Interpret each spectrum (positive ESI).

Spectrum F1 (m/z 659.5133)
strong (>30%): 262.239 [C14H32NO3+] 516.475 517.478 534.486 [C34H64NO3+] 535.489
medium (5-30%): 245.211 [C14H29O3+] 263.242 292.251 296.247 350.296 355.180 486.463 498.464 518.482 536.493 657.443
weak (<5%): 95.053 119.056 126.004 133.075 138.006 274.240 278.235 297.250 371.212 487.465 499.467 641.502
Best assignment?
Ion C36H72N2O6P+; neutral C36H71N2O6P, RDBE 3; structure open. Retention time: 518 s.

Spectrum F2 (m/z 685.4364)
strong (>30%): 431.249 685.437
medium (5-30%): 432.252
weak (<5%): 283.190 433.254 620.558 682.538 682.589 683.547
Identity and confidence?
Composition C42H63NaO4P+; not identified further. This ion alone may not settle the call. Retention time: 666 s.

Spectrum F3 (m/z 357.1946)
strong (>30%): 339.183 [C17H28N2O3P+ (loss of H2O)] 355.179 357.194 [C17H30N2O4P+ (precursor)]
medium (5-30%): 299.147 337.167 340.188
weak (<5%): 84.926 94.040 105.041 119.057 129.039 131.057 145.078 159.093 173.072 181.082 185.113 189.112 197.110 199.130 211.129 215.123 255.115 300.149 311.181 327.182 [C16H28N2O3P+ (loss of CH2O)] 338.168 341.193
What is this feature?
Formula only (level 4): ion C17H30N2O4P+; adduct uncertain. Retention time: 99 s.

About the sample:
Source: Sarcophyton glaucum
MS platform: maXis
Preparation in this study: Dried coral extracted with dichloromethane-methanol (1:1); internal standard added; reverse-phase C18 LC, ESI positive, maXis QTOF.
Latitude and longitude as deposited: 7.27 N, 134.53 E
Extract: dichloromethane-methanol (1:1)
Method: C18 reverse phase, ESI positive, maXis
Genotype: clade F
Material: soft coral tissue, dried
Project: Sarcophyton coral samples from Palau
